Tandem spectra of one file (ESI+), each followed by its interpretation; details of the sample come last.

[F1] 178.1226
178.1225:100[precursor] 119.0491:46[C8H7O+] 58.0656:20[C3H8N+] 91.0542:11[C7H7+] 120.0523:4 161.1324:2 95.0855:2[C7H11+] 81.0700:2[C6H9+] 59.0733:1 121.1011:1
Call: Ion formula C11H16NO+; adduct and structure open. Class: Benzene and substituted derivatives. (p = 1.00). Retention 277 s.
Candidates for C11H16NO [M]+, with the chance of each: (3-formylphenyl)methyl-trimethylazanium, C[N+](C)(C)Cc1cccc(C=O)c1 (0.34) | (2-formylphenyl)methyl-trimethylazanium, C[N+](C)(C)Cc1ccccc1C=O (0.27) | trimethyl(phenacyl)azanium, C[N+](C)(C)CC(=O)c1ccccc1 (0.16) | (4-formylphenyl)methyl-trimethylazanium, C[N+](C)(C)Cc1ccc(C=O)cc1 (0.04) | something else (0.19)

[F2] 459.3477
149.0959:100[C10H13O+] 119.0853:67[C9H11+] 95.0854:67[C7H11+] 161.1322:47[C12H17+] 109.1013:47[C8H13+] 151.0755:42 81.0699:42[C6H9+] 179.1432:40[C12H19O+] 175.1481:40[C13H19+] 121.1010:38[C9H13+] 107.0855:36[C8H11+] 147.1166:34[C11H15+] 145.1013:33[C11H13+] 177.1636:31[C13H21+] 133.1013:31[C10H13+] 189.1272:31[C13H17O+] 163.1478:30[C12H19+] 187.1474:28[C14H19+] 173.1322:28[C13H17+] 149.1325:28[C11H17+] 159.1168:27[C12H15+] 189.1638:26[C14H21+]
Call: Level 3: related to the [M+H-H2O]+ ion of Obeticholic acid, CCC1C(O)C2C3CCC(C(C)CCC(=O)O)C3(C)CCC2C2(C)CCC(O)CC12, with +C3H4O (+56.0262 Da). That gives C29H47O4+. The link is tentative. Retention 292 s.

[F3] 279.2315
81.0700:100[C6H9+] 95.0854:95[C7H11+] 67.0545:59[C5H7+] 109.1010:51[C8H13+] 204.0436:41 279.2316:33[precursor] 156.0110:23 123.1168:22[C9H15+] 93.0698:22[C7H9+] 124.0870:21 69.0702:20[C5H9+] 135.1169:19[C10H15+] 107.0855:18[C8H11+] 121.1012:17[C9H13+] 261.2214:16[C18H29O+] 149.0238:13 83.0858:13[C6H11+] 161.1331:11[C12H17+] 149.1328:11[C11H17+] 137.1327:11[C10H17+] 133.1012:11[C10H13+] 105.0701:11[C8H9+]
Call: Ion formula C18H31O2+; adduct and structure open. Class: Fatty Acyls. (p = 1.00). Retention 276 s.

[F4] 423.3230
149.0960:100[C10H13O+] 189.1272:49[C13H17O+] 405.3108:34 81.0699:29[C6H9+] 114.0914:28 257.1898:27[C18H25O+] 95.0855:26[C7H11+] 423.3213:26[precursor] 387.2991:25 131.1180:22 159.1168:22[C12H15+] 119.0855:21[C9H11+] 133.1009:21[C10H13+] 109.1013:18[C8H13+] 107.0855:18[C8H11+] 145.1014:17[C11H13+] 173.1324:16[C13H17+] 121.1011:16[C9H13+] 67.0546:15[C5H7+] 147.1166:15[C11H15+] 175.1480:14[C13H19+] 187.1123:14[C13H15O+]
Call: Ion formula C29H43O2+; adduct and structure open. Class: Prenol lipids. (p = 0.99). Retention 288 s.

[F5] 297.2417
279.2311:100[C18H31O2+] 95.0855:88[C7H11+] 81.0700:87[C6H9+] 71.0858:78[C5H11+] 99.0804:70[C6H11O+] 67.0545:58[C5H7+] 109.1011:45[C8H13+] 147.1167:45[C11H15+] 280.2632:43 113.0959:33[C7H13O+] 85.1012:31[C6H13+] 121.1011:31[C9H13+] 69.0702:27[C5H9+] 107.0854:27[C8H11+] 261.2208:27[C18H29O+] 93.0699:24[C7H9+] 133.1010:24[C10H13+] 135.1167:23[C10H15+] 280.2343:23 123.1167:23[C9H15+] 83.0856:23[C6H11+] 243.2104:19[C18H27+]
Call: Ion formula C18H33O3+; adduct and structure open. (p = 1.00). Retention 289 s.

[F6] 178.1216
178.1224:100[precursor] 119.0490:46[C8H7O+] 58.0656:20[C3H8N+] 91.0541:10[C7H7+] 120.0524:4 59.0733:2
Call: Ion formula C11H16NO+; adduct and structure open. Class: Benzene and substituted derivatives. (p = 1.00). Retention 288 s.
Candidates for C11H16NO [M]+, with the chance of each: (3-formylphenyl)methyl-trimethylazanium, C[N+](C)(C)Cc1cccc(C=O)c1 (0.34) | (2-formylphenyl)methyl-trimethylazanium, C[N+](C)(C)Cc1ccccc1C=O (0.27) | trimethyl(phenacyl)azanium, C[N+](C)(C)CC(=O)c1ccccc1 (0.16) | (4-formylphenyl)methyl-trimethylazanium, C[N+](C)(C)Cc1ccc(C=O)cc1 (0.04) | something else (0.19)

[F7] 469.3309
191.1792:100[C14H23+] 95.0854:81[C7H11+] 187.1479:75[C14H19+] 121.1011:70[C9H13+] 109.1011:65[C8H13+] 119.0854:54[C9H11+] 233.1535:49[C15H21O2+] 163.1481:46[C12H19+] 161.1325:40[C12H17+] 189.1635:37[C14H21+] 107.0854:37[C8H11+] 173.1324:37[C13H17+] 135.1166:37[C10H15+] 203.1794:35[C15H23+] 159.1169:35[C12H15+] 217.1950:32[C16H25+] 133.1010:29[C10H13+] 469.3362:28[precursor] 147.1166:25[C11H15+] 175.1479:24[C13H19+] 405.3109:24 81.0700:23[C6H9+]
Call: Ion formula C30H45O4+; adduct and structure open. Class: Prenol lipids. (p = 1.00). Retention 294 s.

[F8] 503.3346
119.0854:100[C9H11+] 187.1481:90[C14H19+] 173.1324:72[C13H17+] 189.1636:70[C14H21+] 421.3101:67[C29H41O2+] 201.1637:62[C15H21+] 95.0855:59[C7H11+] 175.1479:50[C13H19+] 161.1325:48[C12H17+] 121.1011:42[C9H13+] 145.1012:42[C11H13+] 159.1167:42[C12H15+] 439.3203:41[C29H43O3+] 133.1010:39[C10H13+] 147.1167:39[C11H15+] 109.1012:38[C8H13+] 199.1480:35[C15H19+] 107.0855:35[C8H11+] 221.1535:30[C14H21O2+] 203.1788:28[C15H23+] 81.0700:28[C6H9+] 185.1323:27[C14H17+]
Call: Likely formula C30H46O6 ([M+H]+, ion C30H47O6+). (p = 0.82). Retention 277 s.

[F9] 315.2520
95.0854:100[C7H11+] 81.0699:94[C6H9+] 279.2311:83[C18H31O2+] 109.1011:63[C8H13+] 67.0545:50[C5H7+] 123.1167:36[C9H15+] 261.2207:34[C18H29O+] 121.1010:31[C9H13+] 135.1166:23[C10H15+] 69.0701:21[C5H9+] 93.0698:20[C7H9+] 161.1324:19[C12H17+] 280.2346:19 107.0854:19[C8H11+] 147.1167:18[C11H15+] 83.0856:17[C6H11+] 297.2414:15[C18H33O3+] 97.1011:15[C7H13+] 243.2105:14[C18H27+] 133.1010:14[C10H13+] 137.1323:14[C10H17+] 119.0854:12[C9H11+]
Call: Likely formula C18H34O4 ([M+H]+, ion C18H35O4+). (p = 0.81). Retention 278 s.
Candidates for C18H34O4 [M+H]+, with the chance of each: 18-hydroxy-(9,10)-epoxy-octadecanoate, O=C(O)CCCCCCCC1OC1CCCCCCCCO (0.10) | something else (0.90)

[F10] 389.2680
325.2520:100[C23H33O+] 147.1167:72[C11H15+] 371.2578:54[C24H35O3+] 326.2553:28 353.2473:26[C24H33O2+] 145.1010:26[C11H13+] 372.2611:17 307.2411:14[C23H31+] 335.2362:14[C24H31O+] 199.1479:11[C15H19+] 213.1636:11[C16H21+] 161.1324:9[C12H17+] 165.1273:9[C11H17O+] 211.1479:9[C16H19+] 354.2506:9 148.1200:7 159.1167:7[C12H15+] 133.1010:7[C10H13+] 119.0854:6[C9H11+] 107.0853:6[C8H11+] 105.0697:6[C8H9+] 197.1321:5[C15H17+]
Call: Ion formula C24H37O4+; adduct and structure open. Class: Steroids and steroid derivatives. (p = 1.00). Retention 289 s.

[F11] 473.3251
149.0960:100[C10H13O+] 177.1635:58[C13H21+] 185.1322:57[C14H17+] 187.1479:57[C14H19+] 173.1324:51[C13H17+] 95.0854:43[C7H11+] 109.1011:41[C8H13+] 427.3201:40[C28H43O3+] 217.1586:39[C15H21O+] 121.1010:39[C9H13+] 135.1167:39[C10H15+] 119.0854:39[C9H11+] 191.1428:39[C13H19O+] 409.3096:39[C28H41O2+] 149.1323:38[C11H17+] 161.1324:37[C12H17+] 199.1479:35 145.1010:34[C11H13+] 159.1167:34[C12H15+] 107.0854:33[C8H11+] 233.1534:32[C15H21O2+] 175.1479:31[C13H19+]
Call: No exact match. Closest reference: Platanic acid, CC(=O)C1CCC2(C(=O)O)CCC3(C)C(CCC4C5(C)CCC(O)C(C)(C)C5CCC43C)C12 ([M+H]+ 459.3469), shifted by +13.9793 (+O -H2). Likely C29H44O5, observed as [M+H]+. Most simply CH2 oxidized to a carbonyl, position undetermined. The link is tentative. Retention 274 s.

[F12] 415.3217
357.2781:100[C24H37O2+] 397.3102:91[C27H41O2+] 147.1165:63[C11H15+] 415.3224:63[precursor] 107.0854:57[C8H11+] 95.0854:52[C7H11+] 159.1168:46[C12H15+] 161.1326:45[C12H17+] 133.1011:42[C10H13+] 81.0701:41[C6H9+] 121.1009:39[C9H13+] 398.3145:38 109.1013:38[C8H13+] 145.1011:38[C11H13+] 135.1164:37[C10H15+] 289.2157:35 119.0854:30[C9H11+] 149.1321:30[C11H17+] 303.2307:28 93.0700:28[C7H9+] 105.0700:26[C8H9+] 173.1326:26[C13H17+]
Call: Level 3: related to the [M+H]+ ion of zymosterone, CC(C)=CCCC(C)C1CCC2C3=C(CCC21C)C1(C)CCC(=O)CC1CC3, with +O2 (+31.9898 Da). So [M+H]+ of C27H42O3. Suggests two more oxygens. The link is tentative. Retention 276 s.

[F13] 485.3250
485.3249:100[precursor] 173.1323:36[C13H17+] 187.1478:32[C14H19+] 95.0855:32[C7H11+] 159.1167:31[C12H15+] 145.1010:27[C11H13+] 121.1009:25[C9H13+] 175.1479:25[C13H19+] 201.1635:25[C15H21+] 119.0854:23[C9H11+] 161.1324:21[C12H17+] 107.0853:21[C8H11+] 133.1009:20[C10H13+] 162.1123:20 147.1165:19[C11H15+] 109.1012:18[C8H13+] 135.1165:17[C10H15+] 467.3174:16[C30H43O4+] 81.0701:16[C6H9+] 140.0679:15 219.1372:14[C14H19O2+] 171.1166:14[C13H15+]
Call: Level 3: related to the [M+H-H2O]+ ion of Asiatic Acid, CC1CCC2(C(=O)O)CCC3(C)C(=CCC4C5(C)CC(O)C(O)C(C)(CO)C5CCC43C)C2C1C, with +O -H2 (+13.9793 Da). That gives C30H45O5+. Likely change: CH2 oxidized to a carbonyl. The link is tentative. Retention 269 s.

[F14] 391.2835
327.2676:100[C23H35O+] 215.1794:65[C16H23+] 355.2630:59[C24H35O2+] 149.0233:49 373.2735:43[C24H37O3+] 309.2567:27[C23H33+] 328.2711:27 107.0854:24[C8H11+] 121.1011:23[C9H13+] 147.1167:22[C11H15+] 356.2658:19 337.2521:19[C24H33O+] 201.1635:17[C15H21+] 161.1324:16[C12H17+] 95.0854:16[C7H11+] 145.1010:14[C11H13+] 133.1010:13[C10H13+] 374.2766:12 216.1828:12 119.0854:12[C9H11+] 159.1168:12[C12H15+] 199.1479:11[C15H19+]
Call: Neutral formula C24H38O4 ([M+H]+); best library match 12-Ketolithocholic acid, SMILES CC(CCC(=O)O)C1CCC2C3CCC4CC(O)CCC4(C)C3CC(=O)C12C. Belongs to Lipids and lipid-like molecules / Steroids and steroid derivatives. Retention 269 s.

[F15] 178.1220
178.1224:100[precursor] 119.0490:49[C8H7O+] 58.0656:19[C3H8N+] 91.0542:11[C7H7+] 120.0523:4 57.0339:2[C3H5O+] 59.0733:2
Call: Ion formula C11H16NO+; adduct and structure open. Class: Benzene and substituted derivatives. (p = 1.00). Retention 267 s.
Candidates for C11H16NO [M]+, with the chance of each: (3-formylphenyl)methyl-trimethylazanium, C[N+](C)(C)Cc1cccc(C=O)c1 (0.34) | (2-formylphenyl)methyl-trimethylazanium, C[N+](C)(C)Cc1ccccc1C=O (0.27) | trimethyl(phenacyl)azanium, C[N+](C)(C)CC(=O)c1ccccc1 (0.16) | (4-formylphenyl)methyl-trimethylazanium, C[N+](C)(C)Cc1ccc(C=O)cc1 (0.04) | something else (0.19)

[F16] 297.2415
95.0855:100[C7H11+] 81.0700:94[C6H9+] 109.1011:55[C8H13+] 279.2312:52[C18H31O2+] 67.0545:52[C5H7+] 121.1011:29[C9H13+] 123.1166:28[C9H15+] 135.1166:27[C10H15+] 69.0701:21[C5H9+] 93.0698:21[C7H9+] 107.0855:20[C8H11+] 261.2210:19[C18H29O+] 147.1167:17[C11H15+] 161.1324:16[C12H17+] 297.2416:16[precursor] 83.0856:16[C6H11+] 71.0493:15[C4H7O+] 280.2351:15 97.1011:15[C7H13+] 232.9281:14 137.1321:14[C10H17+] 133.1011:13[C10H13+]
Call: Ion formula C18H33O3+; adduct and structure open. (p = 1.00). Retention 276 s.

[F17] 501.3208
149.0959:100[C10H13O+] 175.1480:80[C13H19+] 159.1169:54[C12H15+] 185.1321:53[C14H17+] 187.1482:48[C14H19+] 119.0854:44[C9H11+] 173.1324:43[C13H17+] 135.1167:43[C10H15+] 199.1478:43[C15H19+] 109.1010:42[C8H13+] 161.1324:42[C12H17+] 145.1012:42[C11H13+] 455.3130:40[C29H43O4+] 107.0854:36[C8H11+] 233.1532:35[C15H21O2+] 95.0856:30[C7H11+] 147.1166:30[C11H15+] 437.3058:29[C29H41O3+] 121.1012:28[C9H13+] 245.1530:26[C16H21O2+] 217.1588:25[C15H21O+] 171.1165:25[C13H15+]
Call: Ion formula C30H45O6+; adduct and structure open. Class: Prenol lipids. (p = 1.00). Retention 278 s.

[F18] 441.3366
95.0854:100[C7H11+] 177.1635:75[C13H21+] 149.0960:67[C10H13O+] 121.1011:64[C9H13+] 107.0854:62[C8H11+] 119.0854:60[C9H11+] 109.1011:58[C8H13+] 149.1322:57[C11H17+] 175.1479:56[C13H19+] 135.1165:54[C10H15+] 147.1167:53[C11H15+] 123.1167:51[C9H15+] 161.1324:50[C12H17+] 189.1638:49[C14H21+] 145.1008:49[C11H13+] 133.1011:48[C10H13+] 159.1167:45[C12H15+] 81.0699:44[C6H9+] 173.1321:42[C13H17+] 203.1794:42[C15H23+] 189.1273:40[C13H17O+] 105.0698:40[C8H9+]
Call: Ion formula C29H45O3+; adduct and structure open. (p = 0.96). Retention 286 s.

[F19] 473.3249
177.1636:100[C13H21+] 187.1480:69[C14H19+] 95.0855:67[C7H11+] 161.1323:63[C12H17+] 189.1635:60[C14H21+] 173.1324:57[C13H17+] 121.1010:53[C9H13+] 119.0854:52[C9H11+] 149.1324:51[C11H17+] 175.1481:50[C13H19+] 109.1011:45[C8H13+] 133.1011:43[C10H13+] 145.1010:42[C11H13+] 159.1168:41[C12H15+] 147.1167:40[C11H15+] 233.1535:40[C15H21O2+] 107.0854:36[C8H11+] 149.0961:35[C10H13O+] 203.1792:32[C15H23+] 81.0699:31[C6H9+] 105.0698:31[C8H9+] 135.1165:30[C10H15+]
Call: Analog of Platanic acid (CC(=O)C1CCC2(C(=O)O)CCC3(C)C(CCC4C5(C)CCC(O)C(C)(C)C5CCC43C)C12); mass difference +13.9793, +O -H2. Likely C29H44O5, observed as [M+H]+. Probably CH2 oxidized to a carbonyl; the site is not known. Treat the relationship as a lead only. Retention 285 s.

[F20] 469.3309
191.1791:100[C14H23+] 203.1792:74[C15H23+] 187.1479:56[C14H19+] 95.0854:55[C7H11+] 109.1011:47[C8H13+] 233.1533:44[C15H21O2+] 121.1010:44[C9H13+] 173.1323:42[C13H17+] 135.1166:37[C10H15+] 147.1166:33[C11H15+] 161.1323:33[C12H17+] 119.0854:33[C9H11+] 217.1950:31[C16H25+] 107.0854:29[C8H11+] 469.3323:28[precursor] 149.1324:28[C11H17+] 189.1635:27[C14H21+] 133.1010:27[C10H13+] 219.1378:26[C14H19O2+] 123.1166:26[C9H15+] 81.0699:22[C6H9+] 205.1949:21[C15H25+]
Call: Level 3: related to the [M+H-H2O]+ ion of 3-O-acetyl-11-hydroxy-beta-boswellic acid, CC(=O)OC1CCC2(C)C(CCC3(C)C2C(O)C=C2C4C(C)C(C)CCC4(C)CCC23C)C1(C)C(=O)O, with -C2H4 (-28.0313 Da). That gives C30H45O4+. The scaffold is a hypothesis. Retention 282 s.

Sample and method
Species: Mus musculus
MS platform: Q Exactive
Preparation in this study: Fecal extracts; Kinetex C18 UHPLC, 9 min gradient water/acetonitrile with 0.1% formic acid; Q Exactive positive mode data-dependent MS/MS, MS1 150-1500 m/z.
Method: C18 UHPLC, Q Exactive, positive mode
Strain: C57BL/6N
Material: feces
Dataset: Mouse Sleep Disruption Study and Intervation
